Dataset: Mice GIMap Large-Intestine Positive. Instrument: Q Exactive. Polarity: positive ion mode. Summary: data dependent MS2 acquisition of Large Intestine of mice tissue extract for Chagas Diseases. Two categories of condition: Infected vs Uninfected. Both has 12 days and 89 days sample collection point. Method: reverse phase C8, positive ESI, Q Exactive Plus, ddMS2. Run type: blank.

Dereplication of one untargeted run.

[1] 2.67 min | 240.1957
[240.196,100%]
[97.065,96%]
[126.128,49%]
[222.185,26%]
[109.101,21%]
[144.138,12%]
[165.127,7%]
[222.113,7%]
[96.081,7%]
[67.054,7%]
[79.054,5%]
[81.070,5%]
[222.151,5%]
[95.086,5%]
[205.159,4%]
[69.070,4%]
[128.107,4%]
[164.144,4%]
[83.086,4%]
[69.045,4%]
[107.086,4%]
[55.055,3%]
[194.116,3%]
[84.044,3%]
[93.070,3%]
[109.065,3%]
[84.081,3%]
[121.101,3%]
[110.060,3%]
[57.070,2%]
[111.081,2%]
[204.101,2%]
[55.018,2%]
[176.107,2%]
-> C14H26NO2+; most likely C14H25NO2 as [M+H]+. No structure assigned.
Annotated peaks: m/z 240.196 C14H26NO2+ (precursor) | m/z 222.185 C14H24NO+ | m/z 205.159 C14H21O+ | m/z 165.127 C11H17O+ | m/z 164.144 C11H18N+ | m/z 144.138 C8H18NO+ | m/z 128.107 C7H14NO+ | m/z 126.128 C8H16N+ | m/z 109.101 C8H13+ | m/z 97.065 C6H9O+ | m/z 96.081 C6H10N+ | m/z 95.086 C7H11+ | m/z 83.086 C6H11+ | m/z 81.070 C6H9+ | m/z 79.054 C6H7+ | m/z 69.070 C5H9+ | m/z 67.054 C5H7+

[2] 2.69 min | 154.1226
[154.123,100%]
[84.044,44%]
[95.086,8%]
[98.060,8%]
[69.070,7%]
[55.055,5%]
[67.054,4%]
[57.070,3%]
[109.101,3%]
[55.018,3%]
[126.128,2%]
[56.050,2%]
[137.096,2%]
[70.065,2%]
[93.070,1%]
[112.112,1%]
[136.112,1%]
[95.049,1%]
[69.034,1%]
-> Composition C9H16NO+; not identified further.
Annotated peaks: m/z 154.123 C9H16NO+ (precursor) | m/z 126.128 C8H16N+ | m/z 109.101 C8H13+ | m/z 98.060 C5H8NO+ | m/z 95.086 C7H11+ | m/z 84.044 C4H6NO+ | m/z 69.070 C5H9+ | m/z 67.054 C5H7+ | m/z 57.070 C4H9+ | m/z 56.050 C3H6N+ | m/z 55.055 C4H7+ | m/z 55.018 C3H3O+

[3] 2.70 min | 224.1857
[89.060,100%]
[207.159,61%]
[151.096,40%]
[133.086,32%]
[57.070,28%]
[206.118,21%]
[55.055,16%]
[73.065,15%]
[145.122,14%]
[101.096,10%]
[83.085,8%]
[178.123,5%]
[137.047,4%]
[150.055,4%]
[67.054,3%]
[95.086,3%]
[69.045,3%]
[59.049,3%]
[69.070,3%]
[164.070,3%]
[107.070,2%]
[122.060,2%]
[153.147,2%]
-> C10H22O4, seen as [M+NH4]+; assigned to Triethylene glycol monobutyl ether, CCCCOCCOCCOCCO.
Annotated peaks: m/z 207.159 C10H23O4+ | m/z 151.096 C6H15O4+ | m/z 145.122 C8H17O2+ | m/z 101.096 C6H13O+ | m/z 89.060 C4H9O2+ | m/z 83.085 C6H11+ | m/z 73.065 C4H9O+ | m/z 57.070 C4H9+ | m/z 55.055 C4H7+
Structure candidates for C10H22O4 [M+NH4]+, most likely first: Triethylene glycol monobutyl ether, CCCCOCCOCCOCCO 93% | other 7%

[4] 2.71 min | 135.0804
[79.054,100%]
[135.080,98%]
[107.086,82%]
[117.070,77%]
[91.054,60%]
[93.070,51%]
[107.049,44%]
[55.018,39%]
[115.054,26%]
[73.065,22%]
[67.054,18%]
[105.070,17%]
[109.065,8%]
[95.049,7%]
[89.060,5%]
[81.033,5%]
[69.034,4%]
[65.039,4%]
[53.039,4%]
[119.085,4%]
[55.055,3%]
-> Composition C9H11O+; not identified further.
Annotated peaks: m/z 135.080 C9H11O+ (precursor) | m/z 117.070 C9H9+ | m/z 109.065 C7H9O+ | m/z 107.086 C8H11+ | m/z 107.049 C7H7O+ | m/z 105.070 C8H9+ | m/z 95.049 C6H7O+ | m/z 93.070 C7H9+ | m/z 91.054 C7H7+ | m/z 81.033 C5H5O+ | m/z 79.054 C6H7+ | m/z 69.034 C4H5O+ | m/z 67.054 C5H7+ | m/z 55.018 C3H3O+

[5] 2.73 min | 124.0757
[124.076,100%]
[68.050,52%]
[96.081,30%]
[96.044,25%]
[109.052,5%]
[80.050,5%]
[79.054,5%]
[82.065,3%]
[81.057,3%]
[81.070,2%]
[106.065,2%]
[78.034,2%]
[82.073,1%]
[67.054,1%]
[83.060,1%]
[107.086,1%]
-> Ion formula probably C7H10NO+. May be an in-source fragment.
Annotated peaks: m/z 124.076 C7H10NO+ (precursor) | m/z 109.052 C6H7NO+• | m/z 96.081 C6H10N+ | m/z 96.044 C5H6NO+ | m/z 82.065 C5H8N+ | m/z 80.050 C5H6N+ | m/z 79.054 C6H7+ | m/z 68.050 C4H6N+

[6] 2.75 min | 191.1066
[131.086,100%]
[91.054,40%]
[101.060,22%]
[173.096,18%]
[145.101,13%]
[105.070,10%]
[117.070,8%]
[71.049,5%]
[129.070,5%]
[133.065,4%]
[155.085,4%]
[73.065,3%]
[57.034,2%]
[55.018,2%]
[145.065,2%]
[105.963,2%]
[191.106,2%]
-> Composition C12H15O2+; not identified further.
Annotated peaks: m/z 191.106 C12H15O2+ (precursor) | m/z 173.096 C12H13O+ | m/z 145.101 C11H13+ | m/z 131.086 C10H11+ | m/z 129.070 C10H9+ | m/z 117.070 C9H9+ | m/z 105.070 C8H9+ | m/z 101.060 C5H9O2+ | m/z 91.054 C7H7+ | m/z 71.049 C4H7O+

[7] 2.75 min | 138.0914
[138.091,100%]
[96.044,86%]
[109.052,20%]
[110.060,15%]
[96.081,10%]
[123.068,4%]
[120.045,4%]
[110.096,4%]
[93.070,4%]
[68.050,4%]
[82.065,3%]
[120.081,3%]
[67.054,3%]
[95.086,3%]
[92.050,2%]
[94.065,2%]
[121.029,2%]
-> Composition C8H12NO+; not identified further.
Annotated peaks: m/z 138.091 C8H12NO+ (precursor) | m/z 110.096 C7H12N+ | m/z 110.060 C6H8NO+ | m/z 109.052 C6H7NO+• | m/z 96.081 C6H10N+ | m/z 96.044 C5H6NO+ | m/z 93.070 C7H9+ | m/z 68.050 C4H6N+

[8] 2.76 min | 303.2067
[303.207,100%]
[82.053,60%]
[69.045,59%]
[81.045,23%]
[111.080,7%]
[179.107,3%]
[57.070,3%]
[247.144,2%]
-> C18H27N2O2+; most likely C18H26N2O2 as [M+H]+. No structure assigned.
Annotated peaks: m/z 303.207 C18H27N2O2+ (precursor) | m/z 179.107 C11H15O2+ | m/z 111.080 C7H11O+ | m/z 81.045 C4H5N2+ | m/z 69.045 C3H5N2+ | m/z 57.070 C4H9+

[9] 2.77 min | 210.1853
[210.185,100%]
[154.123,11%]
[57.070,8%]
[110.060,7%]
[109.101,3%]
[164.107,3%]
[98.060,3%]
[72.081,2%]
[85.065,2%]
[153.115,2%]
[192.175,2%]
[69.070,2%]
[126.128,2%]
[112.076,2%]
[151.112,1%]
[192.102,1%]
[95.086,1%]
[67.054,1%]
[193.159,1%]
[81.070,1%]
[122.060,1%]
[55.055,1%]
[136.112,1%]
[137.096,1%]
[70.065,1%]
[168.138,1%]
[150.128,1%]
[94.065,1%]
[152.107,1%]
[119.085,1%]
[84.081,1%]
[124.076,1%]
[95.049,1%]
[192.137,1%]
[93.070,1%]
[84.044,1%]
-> Composition C13H24NO+; not identified further.
Annotated peaks: m/z 210.185 C13H24NO+ (precursor) | m/z 193.159 C13H21O+ | m/z 192.175 C13H22N+ | m/z 168.138 C10H18NO+ | m/z 154.123 C9H16NO+ | m/z 152.107 C9H14NO+ | m/z 151.112 C10H15O+ | m/z 150.128 C10H16N+ | m/z 137.096 C9H13O+ | m/z 136.112 C9H14N+ | m/z 126.128 C8H16N+ | m/z 124.076 C7H10NO+ | m/z 112.076 C6H10NO+ | m/z 110.060 C6H8NO+ | m/z 109.101 C8H13+ | m/z 98.060 C5H8NO+ | m/z 95.086 C7H11+ | m/z 95.049 C6H7O+ | m/z 94.065 C6H8N+ | m/z 93.070 C7H9+ | m/z 85.065 C5H9O+ | m/z 84.081 C5H10N+ | m/z 84.044 C4H6NO+ | m/z 81.070 C6H9+ | m/z 72.081 C4H10N+ | m/z 70.065 C4H8N+ | m/z 69.070 C5H9+ | m/z 67.054 C5H7+ | m/z 57.070 C4H9+ | m/z 55.055 C4H7+

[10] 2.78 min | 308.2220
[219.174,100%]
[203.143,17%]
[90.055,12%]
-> C18H30NO3+; most likely C18H29NO3 as [M+H]+. No structure assigned.
Annotated peaks: m/z 219.174 C15H23O+ | m/z 203.143 C14H19O+ | m/z 90.055 C3H8NO2+

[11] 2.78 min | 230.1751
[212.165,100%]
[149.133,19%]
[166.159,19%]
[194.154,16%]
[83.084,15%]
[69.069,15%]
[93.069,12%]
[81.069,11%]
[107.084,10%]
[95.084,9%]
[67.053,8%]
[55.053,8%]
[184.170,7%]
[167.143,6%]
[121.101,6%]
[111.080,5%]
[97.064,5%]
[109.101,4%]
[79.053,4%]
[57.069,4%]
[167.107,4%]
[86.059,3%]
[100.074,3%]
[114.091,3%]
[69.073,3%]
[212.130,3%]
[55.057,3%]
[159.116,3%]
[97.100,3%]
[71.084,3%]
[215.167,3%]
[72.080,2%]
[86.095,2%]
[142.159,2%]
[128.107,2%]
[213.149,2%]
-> C12H24NO3+; most likely C12H23NO3 as [M+H]+. No structure assigned. Likely class: Fatty Acyls.
Annotated peaks: m/z 212.165 C12H22NO2+ | m/z 194.154 C12H20NO+ | m/z 184.170 C11H22NO+ | m/z 167.143 C11H19O+ | m/z 166.159 C11H20N+ | m/z 149.133 C11H17+ | m/z 121.101 C9H13+ | m/z 111.080 C7H11O+ | m/z 109.101 C8H13+ | m/z 57.069 C4H9+ | m/z 55.053 C4H7+
Structure candidates for C12H23NO3 [M+H]+, most likely first: 12-amino-12-oxododecanoic acid, NC(=O)CCCCCCCCCCC(=O)O (in silico) 21% | other 79%

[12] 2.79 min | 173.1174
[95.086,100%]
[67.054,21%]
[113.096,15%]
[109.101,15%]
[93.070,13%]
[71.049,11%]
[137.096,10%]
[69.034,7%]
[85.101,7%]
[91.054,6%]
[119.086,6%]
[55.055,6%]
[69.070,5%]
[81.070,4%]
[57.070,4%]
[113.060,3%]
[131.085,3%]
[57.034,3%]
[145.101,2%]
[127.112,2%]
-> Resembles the [M+H]+ spectrum of Godecke (O=C1CC2(CCCCC2)CO1, m/z 155.1067); the precursor differs by +H2O. Ion formula C9H17O3+. Reads as water added: a hydrated form, or a less dehydrated ion of the same compound. The scaffold is a hypothesis.
Annotated peaks: m/z 137.096 C9H13O+ | m/z 127.112 C8H15O+ | m/z 119.086 C9H11+ | m/z 113.096 C7H13O+ | m/z 109.101 C8H13+ | m/z 95.086 C7H11+ | m/z 93.070 C7H9+ | m/z 91.054 C7H7+ | m/z 81.070 C6H9+ | m/z 67.054 C5H7+ | m/z 55.055 C4H7+

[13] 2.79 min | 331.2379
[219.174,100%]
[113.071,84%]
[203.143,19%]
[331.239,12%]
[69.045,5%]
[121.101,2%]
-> C20H31N2O2+; most likely C20H30N2O2 as [M+H]+. No structure assigned. Likely class: Benzene and substituted derivatives.
Annotated peaks: m/z 331.239 C20H31N2O2+ (precursor) | m/z 219.174 C15H23O+ | m/z 203.143 C14H19O+ | m/z 113.071 C5H9N2O+ | m/z 69.045 C3H5N2+
Structure candidates for C20H30N2O2 [M+H]+, most likely first: CC(C)(C)c1cc(COCCn2ccnc2)cc(C(C)(C)C)c1O (in silico) 21% | other 79%

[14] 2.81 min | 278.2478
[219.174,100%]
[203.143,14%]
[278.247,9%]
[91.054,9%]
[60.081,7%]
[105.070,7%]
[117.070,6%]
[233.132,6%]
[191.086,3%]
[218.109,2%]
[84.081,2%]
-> Composition C18H32NO+; not identified further.
Annotated peaks: m/z 278.247 C18H32NO+ (precursor) | m/z 219.174 C15H23O+ | m/z 117.070 C9H9+ | m/z 105.070 C8H9+ | m/z 91.054 C7H7+ | m/z 60.081 C3H10N+

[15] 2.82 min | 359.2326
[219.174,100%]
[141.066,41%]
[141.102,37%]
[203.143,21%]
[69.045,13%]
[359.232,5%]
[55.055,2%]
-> Ion formula probably C21H31N2O3+. Another ion of the same compound would help confirm this.
Annotated peaks: m/z 359.232 C21H31N2O3+ (precursor) | m/z 219.174 C15H23O+ | m/z 203.143 C14H19O+ | m/z 141.102 C7H13N2O+ | m/z 141.066 C6H9N2O2+ | m/z 69.045 C3H5N2+

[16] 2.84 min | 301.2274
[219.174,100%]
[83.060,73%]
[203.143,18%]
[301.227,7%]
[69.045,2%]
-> C19H29N2O+; most likely C19H28N2O as [M+H]+. No structure assigned.
Annotated peaks: m/z 301.227 C19H29N2O+ (precursor) | m/z 219.174 C15H23O+ | m/z 203.143 C14H19O+ | m/z 83.060 C4H7N2+
Structure candidates, most likely first: 2,6-ditert-butyl-4-[(2-methylimidazol-1-yl)methyl]phenol, Cc1nccn1Cc1cc(C(C)(C)C)c(O)c(C(C)(C)C)c1 as [M+H]+ 13% | C[n+]1ccn(Cc2cc(C(C)(C)C)c(O)c(C(C)(C)C)c2)c1 as [M]+ 9% | other 78%

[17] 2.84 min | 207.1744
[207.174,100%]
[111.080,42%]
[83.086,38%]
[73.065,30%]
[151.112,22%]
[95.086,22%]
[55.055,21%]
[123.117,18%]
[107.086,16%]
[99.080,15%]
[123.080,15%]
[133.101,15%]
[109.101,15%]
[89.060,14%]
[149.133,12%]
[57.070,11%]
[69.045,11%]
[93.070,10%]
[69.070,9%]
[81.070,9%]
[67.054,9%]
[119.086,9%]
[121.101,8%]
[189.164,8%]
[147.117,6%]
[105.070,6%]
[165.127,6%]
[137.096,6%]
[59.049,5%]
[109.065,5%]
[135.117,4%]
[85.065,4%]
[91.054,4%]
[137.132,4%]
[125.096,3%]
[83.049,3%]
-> Composition C14H23O+; not identified further.
Annotated peaks: m/z 207.174 C14H23O+ (precursor) | m/z 189.164 C14H21+ | m/z 165.127 C11H17O+ | m/z 151.112 C10H15O+ | m/z 149.133 C11H17+ | m/z 147.117 C11H15+ | m/z 137.132 C10H17+ | m/z 137.096 C9H13O+ | m/z 135.117 C10H15+ | m/z 133.101 C10H13+ | m/z 125.096 C8H13O+ | m/z 123.117 C9H15+ | m/z 123.080 C8H11O+ | m/z 121.101 C9H13+ | m/z 119.086 C9H11+ | m/z 111.080 C7H11O+ | m/z 109.101 C8H13+ | m/z 109.065 C7H9O+ | m/z 107.086 C8H11+ | m/z 105.070 C8H9+ | m/z 99.080 C6H11O+ | m/z 95.086 C7H11+ | m/z 93.070 C7H9+ | m/z 91.054 C7H7+ | m/z 85.065 C5H9O+ | m/z 83.086 C6H11+ | m/z 83.049 C5H7O+ | m/z 81.070 C6H9+ | m/z 73.065 C4H9O+ | m/z 69.070 C5H9+ | m/z 67.054 C5H7+ | m/z 59.049 C3H7O+ | m/z 57.070 C4H9+ | m/z 55.055 C4H7+
Structure candidates for C14H22O [M+H]+, most likely first: CC(=O)C(C)=CC1C(C)=CCCC1(C)C 8% | alpha-Irone, CC(=O)C=CC1C(C)=CCC(C)C1(C)C 5% | other 87%

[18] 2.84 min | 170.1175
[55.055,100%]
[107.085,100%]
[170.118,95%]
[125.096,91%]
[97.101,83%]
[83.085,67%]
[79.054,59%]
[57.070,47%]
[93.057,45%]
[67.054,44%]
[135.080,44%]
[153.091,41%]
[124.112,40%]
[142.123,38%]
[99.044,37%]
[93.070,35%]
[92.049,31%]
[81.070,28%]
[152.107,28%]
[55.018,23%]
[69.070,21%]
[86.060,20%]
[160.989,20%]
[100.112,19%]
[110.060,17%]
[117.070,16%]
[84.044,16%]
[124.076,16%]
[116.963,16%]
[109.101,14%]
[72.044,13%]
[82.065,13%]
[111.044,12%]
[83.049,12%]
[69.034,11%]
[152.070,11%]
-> Composition C9H16NO2+; not identified further.
Annotated peaks: m/z 170.118 C9H16NO2+ (precursor) | m/z 153.091 C9H13O2+ | m/z 152.107 C9H14NO+ | m/z 142.123 C8H16NO+ | m/z 135.080 C9H11O+ | m/z 125.096 C8H13O+ | m/z 124.112 C8H14N+ | m/z 124.076 C7H10NO+ | m/z 117.070 C9H9+ | m/z 111.044 C6H7O2+ | m/z 110.060 C6H8NO+ | m/z 109.101 C8H13+ | m/z 107.085 C8H11+ | m/z 100.112 C6H14N+ | m/z 99.044 C5H7O2+ | m/z 97.101 C7H13+ | m/z 93.070 C7H9+ | m/z 93.057 C6H7N+• | m/z 92.049 C6H6N+ | m/z 86.060 C4H8NO+ | m/z 84.044 C4H6NO+ | m/z 83.085 C6H11+ | m/z 83.049 C5H7O+ | m/z 82.065 C5H8N+ | m/z 81.070 C6H9+ | m/z 79.054 C6H7+ | m/z 72.044 C3H6NO+ | m/z 69.070 C5H9+ | m/z 69.034 C4H5O+ | m/z 67.054 C5H7+ | m/z 57.070 C4H9+ | m/z 55.055 C4H7+ | m/z 55.018 C3H3O+
